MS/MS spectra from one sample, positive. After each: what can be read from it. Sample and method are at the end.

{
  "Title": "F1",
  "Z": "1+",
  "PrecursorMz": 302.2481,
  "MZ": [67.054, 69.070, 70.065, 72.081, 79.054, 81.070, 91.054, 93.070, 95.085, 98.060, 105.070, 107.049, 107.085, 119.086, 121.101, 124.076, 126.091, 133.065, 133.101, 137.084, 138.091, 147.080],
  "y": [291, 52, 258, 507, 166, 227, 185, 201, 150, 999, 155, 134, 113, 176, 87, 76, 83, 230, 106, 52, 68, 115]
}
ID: Peaks explained: 98.060 C5H8NO+, 72.081 C4H10N+. Composition C20H32NO+; not identified further. Likely class: Pyrrolidines. It comes off at 14.0 min.

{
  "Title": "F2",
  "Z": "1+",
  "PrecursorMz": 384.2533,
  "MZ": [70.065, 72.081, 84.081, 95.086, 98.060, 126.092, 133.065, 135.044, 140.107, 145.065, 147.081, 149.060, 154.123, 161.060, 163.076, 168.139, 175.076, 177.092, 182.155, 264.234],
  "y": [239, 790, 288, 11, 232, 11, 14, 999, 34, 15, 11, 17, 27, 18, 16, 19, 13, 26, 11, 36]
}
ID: Peaks explained: 135.044 C8H7O2+, 84.081 C5H10N+, 72.081 C4H10N+, 70.065 C4H8N+. C24H34NO3+; most likely C24H33NO3 as [M+H]+. No structure assigned. Likely class: Benzodioxoles. It comes off at 14.0 min.
Ranked candidates for C24H33NO3 [M+H]+: O=C(C=CCCCCCCCCC=Cc1ccc2c(c1)OCO2)N1CCCC1 (in silico) (0.16); none of these (0.84)

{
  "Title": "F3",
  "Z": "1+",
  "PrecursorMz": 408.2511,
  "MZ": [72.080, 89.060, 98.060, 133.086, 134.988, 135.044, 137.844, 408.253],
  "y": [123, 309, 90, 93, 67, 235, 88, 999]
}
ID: C24H35NNaO3+; most likely C24H35NO3 as [M+Na]+. No structure assigned. Likely class: Benzodioxoles. Another ion of the same compound would help confirm this. It comes off at 14.1 min.

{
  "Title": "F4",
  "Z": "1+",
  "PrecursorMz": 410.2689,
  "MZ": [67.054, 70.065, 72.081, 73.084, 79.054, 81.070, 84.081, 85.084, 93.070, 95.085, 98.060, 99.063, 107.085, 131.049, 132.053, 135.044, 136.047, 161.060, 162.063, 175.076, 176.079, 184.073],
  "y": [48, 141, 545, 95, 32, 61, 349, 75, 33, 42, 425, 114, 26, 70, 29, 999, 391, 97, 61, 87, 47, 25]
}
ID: Peaks explained: 161.060 C10H9O2+, 135.044 C8H7O2+, 98.060 C5H8NO+, 84.081 C5H10N+, 72.081 C4H10N+, 70.065 C4H8N+. C26H36NO3+; most likely C26H35NO3 as [M+H]+. No structure assigned. It comes off at 14.1 min.
Ranked candidates for C26H35NO3 [M+H]+: O=C(C=CC=CCCCCCCCCC=Cc1ccc2c(c1)OCO2)N1CCCC1 (in silico) (0.21); none of these (0.79)

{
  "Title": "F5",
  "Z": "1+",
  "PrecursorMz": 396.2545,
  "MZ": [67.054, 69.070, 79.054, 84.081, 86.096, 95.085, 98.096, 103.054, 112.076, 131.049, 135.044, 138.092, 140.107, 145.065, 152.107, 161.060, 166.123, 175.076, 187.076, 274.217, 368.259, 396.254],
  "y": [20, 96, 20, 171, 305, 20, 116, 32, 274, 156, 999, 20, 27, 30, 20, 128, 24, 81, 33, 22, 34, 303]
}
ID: Marker ions: 84.081 tetrahydropyridinium (piperidine type). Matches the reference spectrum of Piperchabamide c. Formula C25H33NO3, ion [M+H]+, structure O=C(C=CC=CCCCCCCC=Cc1ccc2c(c1)OCO2)N1CCCCC1. Chain isomers are possible. Belongs to Benzodioxoles. It comes off at 14.1 min.

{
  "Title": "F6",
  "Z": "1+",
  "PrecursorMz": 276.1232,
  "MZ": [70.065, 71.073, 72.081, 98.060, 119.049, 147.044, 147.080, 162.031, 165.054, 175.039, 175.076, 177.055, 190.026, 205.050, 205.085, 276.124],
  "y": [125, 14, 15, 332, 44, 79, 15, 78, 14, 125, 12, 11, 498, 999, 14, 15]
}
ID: Composition C15H18NO4+; not identified further. It comes off at 14.1 min.

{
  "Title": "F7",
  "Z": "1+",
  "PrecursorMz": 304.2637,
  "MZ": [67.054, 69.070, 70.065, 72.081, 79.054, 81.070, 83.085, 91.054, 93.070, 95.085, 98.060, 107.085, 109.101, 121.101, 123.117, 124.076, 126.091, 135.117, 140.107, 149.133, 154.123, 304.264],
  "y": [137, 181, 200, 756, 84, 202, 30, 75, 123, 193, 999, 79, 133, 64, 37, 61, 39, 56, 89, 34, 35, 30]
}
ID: Fragment formulas: 98.060 C5H8NO+, 81.070 C6H9+, 72.081 C4H10N+, 70.065 C4H8N+. Composition C20H34NO+; not identified further. Likely class: Pyrrolidines. It comes off at 14.1 min.

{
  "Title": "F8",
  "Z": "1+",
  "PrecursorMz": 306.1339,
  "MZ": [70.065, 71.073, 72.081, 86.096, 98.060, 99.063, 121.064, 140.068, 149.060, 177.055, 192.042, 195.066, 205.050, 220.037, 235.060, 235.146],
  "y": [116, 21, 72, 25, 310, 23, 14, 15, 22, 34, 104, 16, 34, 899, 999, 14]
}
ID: Composition C16H20NO5+; not identified further. It comes off at 14.1 min.

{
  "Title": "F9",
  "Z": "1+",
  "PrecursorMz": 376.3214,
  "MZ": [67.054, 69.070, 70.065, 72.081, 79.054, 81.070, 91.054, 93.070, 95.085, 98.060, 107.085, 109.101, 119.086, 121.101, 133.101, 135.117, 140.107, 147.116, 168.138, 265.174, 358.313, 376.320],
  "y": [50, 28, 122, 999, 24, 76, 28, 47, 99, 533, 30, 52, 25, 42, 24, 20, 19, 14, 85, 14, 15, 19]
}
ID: Assigned ions: 168.138 C10H18NO+, 98.060 C5H8NO+, 95.085 C7H11+, 81.070 C6H9+, 72.081 C4H10N+, 70.065 C4H8N+. Composition C24H42NO2+; not identified further. It comes off at 14.1 min.

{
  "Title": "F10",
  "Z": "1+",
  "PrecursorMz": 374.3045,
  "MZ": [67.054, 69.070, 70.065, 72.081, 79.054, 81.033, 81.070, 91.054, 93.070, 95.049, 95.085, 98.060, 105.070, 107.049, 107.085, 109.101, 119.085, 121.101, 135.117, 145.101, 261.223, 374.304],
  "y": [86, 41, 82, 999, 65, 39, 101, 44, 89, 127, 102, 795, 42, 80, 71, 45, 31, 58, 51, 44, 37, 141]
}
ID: Main product ions: 98.060 C5H8NO+, 95.049 C6H7O+, 72.081 C4H10N+. Composition C24H40NO2+; not identified further. It comes off at 14.1 min.

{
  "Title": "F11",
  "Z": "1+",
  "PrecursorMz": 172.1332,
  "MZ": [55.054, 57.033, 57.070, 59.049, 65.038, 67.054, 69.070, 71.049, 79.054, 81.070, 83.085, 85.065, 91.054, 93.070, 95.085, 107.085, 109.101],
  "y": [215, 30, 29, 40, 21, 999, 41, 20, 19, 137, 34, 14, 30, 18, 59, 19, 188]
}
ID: Main product ions: 67.054 C5H7+, 55.054 C4H7+. Composition C9H18NO2+; not identified further. It comes off at 14.2 min.

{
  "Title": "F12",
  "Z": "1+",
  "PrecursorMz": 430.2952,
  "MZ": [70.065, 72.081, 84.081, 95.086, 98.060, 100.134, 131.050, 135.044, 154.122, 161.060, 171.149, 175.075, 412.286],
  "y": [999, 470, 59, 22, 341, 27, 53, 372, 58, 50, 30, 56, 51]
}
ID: Peaks explained: 72.081 C4H10N+, 70.065 C4H8N+. Composition C26H40NO4+; not identified further. Likely class: Benzodioxoles. It comes off at 14.2 min.

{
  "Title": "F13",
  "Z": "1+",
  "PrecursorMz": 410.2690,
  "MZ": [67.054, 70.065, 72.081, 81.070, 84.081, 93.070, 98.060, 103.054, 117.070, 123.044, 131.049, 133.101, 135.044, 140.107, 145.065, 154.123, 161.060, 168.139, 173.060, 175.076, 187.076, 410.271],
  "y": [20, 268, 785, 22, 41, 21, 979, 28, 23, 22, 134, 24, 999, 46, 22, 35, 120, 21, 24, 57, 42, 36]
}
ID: Main product ions: 135.044 C8H7O2+, 98.060 C5H8NO+, 72.081 C4H10N+, 70.065 C4H8N+. Composition C26H36NO3+; not identified further. Likely class: Benzodioxoles. It comes off at 14.2 min.

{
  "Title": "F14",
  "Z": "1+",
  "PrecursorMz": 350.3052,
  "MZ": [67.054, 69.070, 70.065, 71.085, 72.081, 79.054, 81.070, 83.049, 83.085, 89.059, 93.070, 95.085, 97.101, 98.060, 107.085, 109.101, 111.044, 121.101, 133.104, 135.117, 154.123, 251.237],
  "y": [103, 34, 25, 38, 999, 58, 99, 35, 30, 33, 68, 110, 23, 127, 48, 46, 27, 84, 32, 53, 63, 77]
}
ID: Fragments: 98.060 C5H8NO+, 72.081 C4H10N+. C22H40NO2+; most likely C22H39NO2 as [M+H]+. No structure assigned. It comes off at 14.2 min.

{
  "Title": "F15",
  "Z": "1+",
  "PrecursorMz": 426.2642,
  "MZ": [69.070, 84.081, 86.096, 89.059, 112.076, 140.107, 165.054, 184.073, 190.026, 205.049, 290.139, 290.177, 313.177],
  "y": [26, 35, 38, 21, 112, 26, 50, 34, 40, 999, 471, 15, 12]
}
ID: Peaks explained: 290.139 C16H20NO4+, 205.049 C11H9O4+. C26H36NO4+; most likely C26H35NO4 as [M+H]+. No structure assigned. It comes off at 14.2 min.

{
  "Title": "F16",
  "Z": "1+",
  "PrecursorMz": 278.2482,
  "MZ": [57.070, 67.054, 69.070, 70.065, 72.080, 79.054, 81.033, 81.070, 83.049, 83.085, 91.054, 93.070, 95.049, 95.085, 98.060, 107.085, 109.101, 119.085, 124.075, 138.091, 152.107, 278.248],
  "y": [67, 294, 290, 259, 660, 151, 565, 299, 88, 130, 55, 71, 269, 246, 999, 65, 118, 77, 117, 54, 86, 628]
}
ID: Fragments: 98.060 C5H8NO+, 81.070 C6H9+, 81.033 C5H5O+, 72.080 C4H10N+, 69.070 C5H9+, 67.054 C5H7+. Composition C18H32NO+; not identified further. Likely class: Pyrrolidines. It comes off at 14.2 min.

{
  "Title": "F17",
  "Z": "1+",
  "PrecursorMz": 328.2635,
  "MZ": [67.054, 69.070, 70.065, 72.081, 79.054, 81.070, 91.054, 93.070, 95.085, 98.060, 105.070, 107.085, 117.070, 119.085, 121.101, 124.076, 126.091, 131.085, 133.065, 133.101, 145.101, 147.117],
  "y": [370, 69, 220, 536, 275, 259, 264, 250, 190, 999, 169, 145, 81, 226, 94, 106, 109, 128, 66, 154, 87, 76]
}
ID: Main product ions: 98.060 C5H8NO+, 91.054 C7H7+, 81.070 C6H9+, 79.054 C6H7+, 72.081 C4H10N+, 67.054 C5H7+. Ion formula probably C22H34NO+. It comes off at 14.2 min.

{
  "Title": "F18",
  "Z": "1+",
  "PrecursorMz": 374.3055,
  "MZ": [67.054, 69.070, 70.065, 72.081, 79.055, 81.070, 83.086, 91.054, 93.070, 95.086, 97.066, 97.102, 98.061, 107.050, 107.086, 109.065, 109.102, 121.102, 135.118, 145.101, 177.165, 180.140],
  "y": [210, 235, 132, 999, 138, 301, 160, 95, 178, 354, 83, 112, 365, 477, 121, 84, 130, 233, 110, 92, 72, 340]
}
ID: Assigned ions: 107.050 C7H7O+, 98.061 C5H8NO+, 95.086 C7H11+, 72.081 C4H10N+. Composition C24H40NO2+; not identified further. It comes off at 14.2 min.

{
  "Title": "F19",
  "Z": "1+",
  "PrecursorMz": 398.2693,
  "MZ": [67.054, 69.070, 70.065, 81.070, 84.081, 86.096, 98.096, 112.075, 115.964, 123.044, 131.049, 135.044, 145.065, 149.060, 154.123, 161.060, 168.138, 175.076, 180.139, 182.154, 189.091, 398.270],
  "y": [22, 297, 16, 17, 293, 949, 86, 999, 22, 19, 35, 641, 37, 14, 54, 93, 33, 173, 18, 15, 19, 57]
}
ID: Peaks explained: 135.044 C8H7O2+, 112.075 C6H10NO+, 86.096 C5H12N+. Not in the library, but it fragments like Piperolein B (O=C(CCCCCCC=Cc1ccc2c(c1)OCO2)N1CCCCC1) offset by +54.0470 = +C4H6. 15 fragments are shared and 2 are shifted. That gives C25H35NO3 ([M+H]+). The scaffold is a hypothesis. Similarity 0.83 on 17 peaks. It comes off at 14.2 min.

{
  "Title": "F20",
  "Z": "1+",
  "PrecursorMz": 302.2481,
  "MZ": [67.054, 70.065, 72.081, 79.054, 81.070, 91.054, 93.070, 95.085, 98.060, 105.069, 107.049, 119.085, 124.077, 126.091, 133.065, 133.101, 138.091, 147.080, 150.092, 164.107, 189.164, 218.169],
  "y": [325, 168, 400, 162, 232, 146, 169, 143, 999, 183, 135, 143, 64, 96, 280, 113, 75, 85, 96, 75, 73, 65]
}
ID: Main product ions: 98.060 C5H8NO+, 72.081 C4H10N+, 67.054 C5H7+. Composition C20H32NO+; not identified further. It comes off at 14.2 min.

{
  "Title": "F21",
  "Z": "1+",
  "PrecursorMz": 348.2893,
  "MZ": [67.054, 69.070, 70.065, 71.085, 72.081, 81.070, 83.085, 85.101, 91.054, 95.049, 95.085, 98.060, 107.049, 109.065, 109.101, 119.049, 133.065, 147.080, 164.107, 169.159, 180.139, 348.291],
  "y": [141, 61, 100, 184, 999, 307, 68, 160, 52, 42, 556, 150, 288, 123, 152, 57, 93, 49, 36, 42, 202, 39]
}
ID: Fragment formulas: 95.085 C7H11+, 81.070 C6H9+, 72.081 C4H10N+. Composition C22H38NO2+; not identified further. It comes off at 14.2 min.

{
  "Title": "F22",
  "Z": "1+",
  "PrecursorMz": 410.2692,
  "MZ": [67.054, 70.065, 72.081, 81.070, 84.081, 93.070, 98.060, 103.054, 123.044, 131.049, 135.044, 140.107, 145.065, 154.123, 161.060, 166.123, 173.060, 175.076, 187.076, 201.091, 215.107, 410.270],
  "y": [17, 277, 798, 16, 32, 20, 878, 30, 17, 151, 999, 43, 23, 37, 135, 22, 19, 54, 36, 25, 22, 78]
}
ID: Assigned ions: 135.044 C8H7O2+, 98.060 C5H8NO+, 72.081 C4H10N+. Composition C26H36NO3+; not identified further. Likely class: Benzodioxoles. It comes off at 14.3 min.

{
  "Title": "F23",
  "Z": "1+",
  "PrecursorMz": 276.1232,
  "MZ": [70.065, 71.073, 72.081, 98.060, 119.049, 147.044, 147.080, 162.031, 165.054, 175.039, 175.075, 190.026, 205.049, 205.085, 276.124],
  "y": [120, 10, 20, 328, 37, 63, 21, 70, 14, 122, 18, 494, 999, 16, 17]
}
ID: Fragments: 205.049 C11H9O4+, 175.039 C10H7O3+, 147.044 C9H7O2+, 98.060 C5H8NO+, 70.065 C4H8N+. Composition C15H18NO4+; not identified further. It comes off at 14.3 min.

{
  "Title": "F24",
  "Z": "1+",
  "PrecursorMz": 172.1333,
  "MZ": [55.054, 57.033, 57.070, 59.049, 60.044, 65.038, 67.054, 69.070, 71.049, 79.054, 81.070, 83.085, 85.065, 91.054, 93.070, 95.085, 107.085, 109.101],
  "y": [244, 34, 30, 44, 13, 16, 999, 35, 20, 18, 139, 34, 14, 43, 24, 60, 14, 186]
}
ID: Main product ions: 109.101 C8H13+, 95.085 C7H11+, 81.070 C6H9+, 67.054 C5H7+, 59.049 C3H7O+, 55.054 C4H7+. Composition C9H18NO2+; not identified further. It comes off at 14.3 min.

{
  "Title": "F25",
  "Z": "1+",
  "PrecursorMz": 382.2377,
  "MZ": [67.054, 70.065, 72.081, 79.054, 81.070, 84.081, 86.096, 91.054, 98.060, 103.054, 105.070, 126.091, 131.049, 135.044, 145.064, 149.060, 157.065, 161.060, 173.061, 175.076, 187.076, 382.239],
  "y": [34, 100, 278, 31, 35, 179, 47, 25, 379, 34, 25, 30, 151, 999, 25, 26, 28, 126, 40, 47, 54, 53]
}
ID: Main product ions: 135.044 C8H7O2+, 98.060 C5H8NO+, 72.081 C4H10N+. Composition C24H32NO3+; not identified further. Likely class: Benzodioxoles. It comes off at 14.3 min.

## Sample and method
Organism or sample type: Piper
Instrument: Orbitrap ID-X
Preparation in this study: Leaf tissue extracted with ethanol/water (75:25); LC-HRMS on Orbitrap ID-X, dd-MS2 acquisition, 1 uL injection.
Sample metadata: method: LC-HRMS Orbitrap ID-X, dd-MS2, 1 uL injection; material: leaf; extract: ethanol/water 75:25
Title: Piper Plants LC-HRMS Screening
MassIVE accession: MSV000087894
